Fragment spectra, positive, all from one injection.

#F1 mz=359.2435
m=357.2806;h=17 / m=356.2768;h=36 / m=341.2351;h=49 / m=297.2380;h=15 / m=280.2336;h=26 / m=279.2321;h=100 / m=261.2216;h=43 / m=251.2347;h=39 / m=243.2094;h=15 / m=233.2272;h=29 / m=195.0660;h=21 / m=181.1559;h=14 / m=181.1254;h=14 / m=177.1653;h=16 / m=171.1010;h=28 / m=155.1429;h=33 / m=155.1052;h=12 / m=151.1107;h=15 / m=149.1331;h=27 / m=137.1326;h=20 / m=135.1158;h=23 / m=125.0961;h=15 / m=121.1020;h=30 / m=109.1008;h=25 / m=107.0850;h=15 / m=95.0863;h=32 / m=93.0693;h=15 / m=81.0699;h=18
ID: Fragment formulas: 341.2351 C19H33O5+, 279.2321 C18H31O2+, 261.2216 C18H29O+, 155.1429 C10H19O+, 121.1020 C9H13+, 95.0863 C7H11+. Ion C19H35O6+, likely [M+H]+ of C19H34O6; structure open. (p = 0.78). Eluted at 622 s.

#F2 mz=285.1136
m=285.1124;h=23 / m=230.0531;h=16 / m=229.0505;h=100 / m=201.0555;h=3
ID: Ion C17H17O4+, likely [M+H]+ of C17H16O4; structure open. (p = 0.97). Eluted at 631 s.

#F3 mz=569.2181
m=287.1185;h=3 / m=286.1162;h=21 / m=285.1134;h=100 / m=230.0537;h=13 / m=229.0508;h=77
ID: Main product ions: 285.1134 C17H17O4+, 229.0508 C13H9O4+. Ion formula C34H33O8+; adduct and structure open. (p = 0.99). Eluted at 633 s.

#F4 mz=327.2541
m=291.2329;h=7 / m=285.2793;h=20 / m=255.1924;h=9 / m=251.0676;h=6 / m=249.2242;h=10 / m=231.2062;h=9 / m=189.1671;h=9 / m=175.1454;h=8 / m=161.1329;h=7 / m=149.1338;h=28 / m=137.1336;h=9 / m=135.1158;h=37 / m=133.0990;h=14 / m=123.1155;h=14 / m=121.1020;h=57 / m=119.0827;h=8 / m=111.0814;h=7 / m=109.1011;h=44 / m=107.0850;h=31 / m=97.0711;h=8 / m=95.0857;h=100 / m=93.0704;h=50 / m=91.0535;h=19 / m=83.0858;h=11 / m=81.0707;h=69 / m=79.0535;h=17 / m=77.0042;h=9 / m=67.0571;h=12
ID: Peaks explained: 121.1020 C9H13+, 95.0857 C7H11+, 81.0707 C6H9+. Ion C19H35O4+, likely [M+H]+ of C19H34O4; structure open. Class: Fatty Acyls. (p = 0.80). Eluted at 636 s.
Chance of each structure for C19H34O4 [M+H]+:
Avocadyne Acetate, C#CCCCCCCCCCCCC(O)CC(O)COC(C)=O (30%)
1,2-dihydroxyheptadec-16-yn-4-yl acetate, C#CCCCCCCCCCCCC(CC(O)CO)OC(C)=O (5%)
none of these (65%)

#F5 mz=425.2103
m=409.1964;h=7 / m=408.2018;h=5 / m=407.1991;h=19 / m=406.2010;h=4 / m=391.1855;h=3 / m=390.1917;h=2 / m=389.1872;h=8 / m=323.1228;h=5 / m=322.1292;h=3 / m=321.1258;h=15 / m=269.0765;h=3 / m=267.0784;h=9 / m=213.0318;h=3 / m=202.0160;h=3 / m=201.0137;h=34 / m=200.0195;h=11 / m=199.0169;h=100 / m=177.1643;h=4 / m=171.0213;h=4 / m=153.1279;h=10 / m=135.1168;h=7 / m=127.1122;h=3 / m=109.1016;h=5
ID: Assigned ions: 407.1991 C23H32ClO4+, 199.0169 C9H8ClO3+. Ion C23H34ClO5+, likely [M+H]+ of C23H33ClO5; structure open. (p = 0.97). Eluted at 643 s.
Chance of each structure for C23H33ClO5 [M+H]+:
Chlorocylindrocarpol, CC(=CCc1c(O)c(Cl)c(C)c(C=O)c1O)CCC=C(C)CCC(O)C(C)(C)O (23%)
none of these (77%)

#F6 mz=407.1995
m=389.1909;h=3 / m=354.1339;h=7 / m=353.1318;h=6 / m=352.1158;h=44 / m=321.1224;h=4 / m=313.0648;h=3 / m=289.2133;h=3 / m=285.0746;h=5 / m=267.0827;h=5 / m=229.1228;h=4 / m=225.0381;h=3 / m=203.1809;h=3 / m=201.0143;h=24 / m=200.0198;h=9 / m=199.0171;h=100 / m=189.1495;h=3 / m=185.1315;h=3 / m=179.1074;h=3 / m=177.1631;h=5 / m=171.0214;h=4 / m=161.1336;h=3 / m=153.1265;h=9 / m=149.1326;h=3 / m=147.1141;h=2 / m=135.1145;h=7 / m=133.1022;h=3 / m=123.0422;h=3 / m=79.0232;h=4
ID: Ion formula C23H32ClO4+; adduct and structure open. Another ion of the same compound would help confirm this. (p = 0.94). Eluted at 647 s.

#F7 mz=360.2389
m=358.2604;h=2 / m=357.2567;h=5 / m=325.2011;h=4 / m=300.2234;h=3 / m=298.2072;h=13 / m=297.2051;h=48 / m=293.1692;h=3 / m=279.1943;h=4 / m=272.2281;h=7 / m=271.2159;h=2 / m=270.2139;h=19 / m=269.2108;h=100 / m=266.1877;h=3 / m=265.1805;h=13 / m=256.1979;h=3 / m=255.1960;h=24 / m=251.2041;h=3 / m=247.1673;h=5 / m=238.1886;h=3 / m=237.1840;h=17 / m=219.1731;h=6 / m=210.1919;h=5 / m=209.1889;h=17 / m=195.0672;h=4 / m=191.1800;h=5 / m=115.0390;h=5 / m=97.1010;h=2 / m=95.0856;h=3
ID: Main product ions: 297.2051 C17H29O4+, 269.2108 C16H29O3+, 265.1805 C16H25O3+, 255.1960 C15H27O3+, 237.1840 C15H25O2+, 191.1800 C14H23+. Ion C18H34NO6+, likely [M+NH4]+ of C18H30O6; structure open. (p = 0.97). Eluted at 654 s.
Chance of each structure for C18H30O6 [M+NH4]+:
2-(2-methoxycarbonyl-5-oxooxolan-2-yl)dodecanoic acid, CCCCCCCCCCC(C(=O)O)C1(C(=O)OC)CCC(=O)O1 (21%)
2-(1-carboxydodecyl)-5-oxooxolane-2-carboxylic acid, CCCCCCCCCCCC(C(=O)O)C1(C(=O)O)CCC(=O)O1 (10%)
CCCCCCCCCCC(C(=O)OC)C1(C(=O)O)CCC(=O)O1 (in silico) (3%)
none of these (66%)

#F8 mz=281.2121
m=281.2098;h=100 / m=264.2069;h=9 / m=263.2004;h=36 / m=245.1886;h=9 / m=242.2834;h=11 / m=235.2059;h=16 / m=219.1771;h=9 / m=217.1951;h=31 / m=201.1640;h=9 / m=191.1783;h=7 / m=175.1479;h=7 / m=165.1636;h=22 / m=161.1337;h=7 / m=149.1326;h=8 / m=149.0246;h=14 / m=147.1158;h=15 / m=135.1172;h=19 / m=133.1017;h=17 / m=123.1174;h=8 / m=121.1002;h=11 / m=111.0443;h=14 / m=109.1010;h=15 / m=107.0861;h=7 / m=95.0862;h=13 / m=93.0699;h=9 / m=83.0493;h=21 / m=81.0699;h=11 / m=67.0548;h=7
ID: Assigned ions: 263.2004 C17H27O2+, 217.1951 C16H25+, 165.1636 C12H21+, 135.1172 C10H15+, 133.1017 C10H13+, 83.0493 C5H7O+. Ion formula C17H29O3+; adduct and structure open. (p = 0.97). Eluted at 669 s.

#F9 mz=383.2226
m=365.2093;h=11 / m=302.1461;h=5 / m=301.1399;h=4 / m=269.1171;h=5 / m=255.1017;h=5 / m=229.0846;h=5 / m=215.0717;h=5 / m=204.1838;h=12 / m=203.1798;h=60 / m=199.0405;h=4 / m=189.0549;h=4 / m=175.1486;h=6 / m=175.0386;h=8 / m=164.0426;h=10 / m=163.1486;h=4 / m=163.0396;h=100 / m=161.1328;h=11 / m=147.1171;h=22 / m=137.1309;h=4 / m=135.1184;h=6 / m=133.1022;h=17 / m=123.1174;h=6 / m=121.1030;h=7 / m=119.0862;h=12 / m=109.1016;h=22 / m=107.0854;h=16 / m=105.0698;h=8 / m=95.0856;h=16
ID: Main product ions: 203.1798 C15H23+, 163.0396 C9H7O3+, 147.1171 C11H15+, 133.1022 C10H13+, 109.1016 C8H13+, 95.0856 C7H11+. Putatively 7-[(6-hydroxy-5,5,8a-trimethyl-2-methylidene-3,4,4a,6,7,8-hexahydro-1H-naphthalen-1-yl)methoxy]chromen-2-one (C24H30O4, [M+H]+): C=C1CCC2C(C)(C)C(O)CCC2(C)C1COc1ccc2ccc(=O)oc2c1 Ambiguous: 7-[(6-hydroxy-2,5,5,8a-tetramethyl-1,4,4a,6,7,8-hexahydronaphthalen-1-yl)methoxy]chromen-2-one (CC1=CCC2C(C)(C)C(O)CCC2(C)C1COc1ccc2ccc(=O)oc2c1) fits too. Eluted at 689 s.

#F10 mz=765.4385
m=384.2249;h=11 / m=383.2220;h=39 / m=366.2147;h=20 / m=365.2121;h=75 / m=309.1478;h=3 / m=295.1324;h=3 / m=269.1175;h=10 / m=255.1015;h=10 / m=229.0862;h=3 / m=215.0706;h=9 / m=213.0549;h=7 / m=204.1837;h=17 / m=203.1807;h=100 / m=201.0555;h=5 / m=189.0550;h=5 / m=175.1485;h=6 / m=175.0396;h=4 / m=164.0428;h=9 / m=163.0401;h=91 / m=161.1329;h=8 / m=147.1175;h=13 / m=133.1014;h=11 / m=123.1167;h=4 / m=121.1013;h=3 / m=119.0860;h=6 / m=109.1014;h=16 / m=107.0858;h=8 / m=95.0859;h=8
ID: Peaks explained: 203.1807 C15H23+, 163.0401 C9H7O3+. Ion formula C48H61O8+; adduct and structure open. (p = 1.00). Eluted at 691 s.

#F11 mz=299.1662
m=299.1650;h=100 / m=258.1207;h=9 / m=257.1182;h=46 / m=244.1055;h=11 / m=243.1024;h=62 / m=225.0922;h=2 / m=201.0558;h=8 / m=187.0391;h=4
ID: Ion formula C19H23O3+; adduct and structure open. Class: Coumarins and derivatives. (p = 1.00). Eluted at 693 s.

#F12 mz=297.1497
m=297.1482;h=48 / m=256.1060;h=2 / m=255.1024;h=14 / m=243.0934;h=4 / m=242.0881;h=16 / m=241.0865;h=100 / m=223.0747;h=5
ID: Ion formula C19H21O3+; adduct and structure open. Class: Coumarins and derivatives. (p = 1.00). Eluted at 704 s.

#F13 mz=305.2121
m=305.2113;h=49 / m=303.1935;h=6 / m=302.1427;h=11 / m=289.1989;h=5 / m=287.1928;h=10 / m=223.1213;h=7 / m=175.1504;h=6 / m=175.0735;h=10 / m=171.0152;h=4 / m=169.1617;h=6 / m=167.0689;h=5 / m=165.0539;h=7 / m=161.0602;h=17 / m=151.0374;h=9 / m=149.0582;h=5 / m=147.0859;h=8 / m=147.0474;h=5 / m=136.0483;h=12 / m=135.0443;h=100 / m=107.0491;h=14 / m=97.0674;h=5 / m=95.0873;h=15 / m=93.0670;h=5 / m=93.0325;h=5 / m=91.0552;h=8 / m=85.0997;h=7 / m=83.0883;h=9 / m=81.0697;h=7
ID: Fragments: 161.0602 C10H9O2+, 135.0443 C8H7O2+, 107.0491 C7H7O+, 91.0552 C7H7+, 81.0697 C6H9+. Ion formula C19H29O3+; adduct and structure open. (p = 0.98). Eluted at 704 s.
Chance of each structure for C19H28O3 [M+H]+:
2-Dodecanone, 12-(1,3-benzodioxol-5-yl)-, CC(=O)CCCCCCCCCCc1ccc2c(c1)OCO2 (8%)
9-(1,3-benzodioxol-5-yl)-6-ethyl-2-methylnon-6-en-2-ol, CCC(=CCCc1ccc2c(c1)OCO2)CCCC(C)(C)O (5%)
5-(8-methoxy-4,8-dimethylnon-1-enyl)-1,3-benzodioxole, COC(C)(C)CCCC(C)CC=Cc1ccc2c(c1)OCO2 (3%)
none of these (84%)

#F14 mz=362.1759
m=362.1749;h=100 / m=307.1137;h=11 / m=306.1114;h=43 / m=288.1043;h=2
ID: Fragments: 306.1114 C19H16NO3+, 288.1043 C19H14NO2+. Ion C23H24NO3+, likely [M+H]+ of C23H23NO3; structure open. (p = 0.95). Eluted at 783 s.
Chance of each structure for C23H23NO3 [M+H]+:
severifoline, CC(C)=CCc1c2c(c3[nH]c4ccccc4c(=O)c3c1O)C=CC(C)(C)O2 (21%)
none of these (79%)

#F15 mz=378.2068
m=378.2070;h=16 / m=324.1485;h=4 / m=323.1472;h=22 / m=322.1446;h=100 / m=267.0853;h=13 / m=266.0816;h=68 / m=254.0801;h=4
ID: Fragments: 322.1446 C20H20NO3+, 266.0816 C16H12NO3+. Ion C24H28NO3+, likely [M+H]+ of C24H27NO3; structure open. Class: Quinolines and derivatives. (p = 0.96). Eluted at 790 s.

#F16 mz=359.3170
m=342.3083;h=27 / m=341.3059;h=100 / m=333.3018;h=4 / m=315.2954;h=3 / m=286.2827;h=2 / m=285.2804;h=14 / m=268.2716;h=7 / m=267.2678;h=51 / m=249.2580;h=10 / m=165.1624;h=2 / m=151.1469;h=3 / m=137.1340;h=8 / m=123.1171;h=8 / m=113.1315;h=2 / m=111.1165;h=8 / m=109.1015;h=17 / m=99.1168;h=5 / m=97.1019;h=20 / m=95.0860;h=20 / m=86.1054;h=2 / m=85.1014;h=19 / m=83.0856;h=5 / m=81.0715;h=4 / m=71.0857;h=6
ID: Peaks explained: 341.3059 C21H41O3+, 267.2678 C18H35O+. Level 3: C21H42O4 | [M+H]+ | MG 18:0 or isomer. Belongs to monoacylglycerol. Eluted at 878 s.

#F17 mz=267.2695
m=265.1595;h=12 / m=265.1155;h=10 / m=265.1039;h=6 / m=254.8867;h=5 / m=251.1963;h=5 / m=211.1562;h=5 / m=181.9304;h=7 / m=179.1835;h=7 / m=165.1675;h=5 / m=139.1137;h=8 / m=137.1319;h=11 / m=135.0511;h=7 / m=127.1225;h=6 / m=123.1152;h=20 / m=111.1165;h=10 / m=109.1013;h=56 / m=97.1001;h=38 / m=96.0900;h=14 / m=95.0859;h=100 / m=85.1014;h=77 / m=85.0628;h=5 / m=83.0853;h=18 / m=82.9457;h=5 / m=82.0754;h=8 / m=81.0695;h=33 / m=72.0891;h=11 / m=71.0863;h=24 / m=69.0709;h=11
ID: Fragment formulas: 109.1013 C8H13+, 95.0859 C7H11+, 85.1014 C6H13+. Ion formula C18H35O+; adduct and structure open. (p = 1.00). Eluted at 918 s.
Chance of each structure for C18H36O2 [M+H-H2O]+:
1-hydroxyoctadecan-4-one, CCCCCCCCCCCCCCC(=O)CCCO (8%)
stearic acid, CCCCCCCCCCCCCCCCCC(=O)O (7%)
CCCCCCCCCCCCCCC(=O)CC(C)O (in silico) (5%)
CCCCCCCCCCCCCC(=O)CC(O)CC (in silico) (3%)
CCCCCCCCCCCCCC(=O)CC(C)(C)O (in silico) (3%)
none of these (74%)

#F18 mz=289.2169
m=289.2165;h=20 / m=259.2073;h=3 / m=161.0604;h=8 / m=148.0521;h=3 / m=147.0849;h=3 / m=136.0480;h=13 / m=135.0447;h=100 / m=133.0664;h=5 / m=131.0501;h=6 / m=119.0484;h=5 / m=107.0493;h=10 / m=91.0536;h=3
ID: Assigned ions: 161.0604 C10H9O2+, 135.0447 C8H7O2+, 107.0493 C7H7O+. Ion formula C19H29O2+; adduct and structure open. (p = 0.99). Eluted at 941 s.
Chance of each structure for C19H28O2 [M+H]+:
pipataline, CCCCCCCCCCC=Cc1ccc2c(c1)OCO2 (43%)
4-dodec-11-enylbenzoic acid, C=CCCCCCCCCCCc1ccc(C(=O)O)cc1 (9%)
none of these (48%)

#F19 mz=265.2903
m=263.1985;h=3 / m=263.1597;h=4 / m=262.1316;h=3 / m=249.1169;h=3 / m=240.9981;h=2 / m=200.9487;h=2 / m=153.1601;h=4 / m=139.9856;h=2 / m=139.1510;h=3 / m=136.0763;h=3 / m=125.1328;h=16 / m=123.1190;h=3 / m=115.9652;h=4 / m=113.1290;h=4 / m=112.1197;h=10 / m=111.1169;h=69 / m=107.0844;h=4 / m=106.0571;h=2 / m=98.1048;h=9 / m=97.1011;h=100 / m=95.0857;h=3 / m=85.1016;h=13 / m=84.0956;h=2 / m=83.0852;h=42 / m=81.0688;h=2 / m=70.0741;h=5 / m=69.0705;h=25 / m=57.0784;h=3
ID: Main product ions: 111.1169 C8H15+, 97.1011 C7H13+, 83.0852 C6H11+, 69.0705 C5H9+. Ion formula C19H37+; adduct and structure open. (p = 0.99). Eluted at 951 s.

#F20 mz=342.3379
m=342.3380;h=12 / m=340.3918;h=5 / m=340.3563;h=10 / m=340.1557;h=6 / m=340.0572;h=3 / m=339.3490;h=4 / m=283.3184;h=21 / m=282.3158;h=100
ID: Ion C21H44NO2+, likely [M+H]+ of C21H43NO2; structure open. (p = 0.98). Eluted at 1016 s.

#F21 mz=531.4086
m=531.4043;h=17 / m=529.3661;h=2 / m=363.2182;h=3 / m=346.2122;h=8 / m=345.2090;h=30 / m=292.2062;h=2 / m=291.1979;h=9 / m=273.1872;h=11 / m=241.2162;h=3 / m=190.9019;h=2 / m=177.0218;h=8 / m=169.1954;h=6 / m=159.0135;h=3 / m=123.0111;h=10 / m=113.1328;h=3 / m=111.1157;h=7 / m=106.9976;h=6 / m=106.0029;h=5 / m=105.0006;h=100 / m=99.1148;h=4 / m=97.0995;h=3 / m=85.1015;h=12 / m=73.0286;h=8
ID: Fragment formulas: 345.2090 C18H33O4S+, 177.0218 C6H9O4S+, 123.0111 C3H7O3S+, 105.0006 C3H5O2S+, 85.1015 C6H13+, 73.0286 C3H5O2+. Level 2: C30H58O5S | [M+H]+ | C(CCCCCC(O)CCCCC)OC(=O)CCSCCC(=O)OCCCCCCCCCCCC Chain isomers are possible. Compound class: Organic acids and derivatives > Carboxylic acids and derivatives. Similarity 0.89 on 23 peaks. Eluted at 1027 s.

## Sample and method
Mass spectrometer: Maxis II HD Bruker q-TOF
Material: NIH natural products library plate 15
Method: filtering window 7 Da
Data set: Filtering window from 0.5 to 10 Da - NIH natural products plate 15
Repository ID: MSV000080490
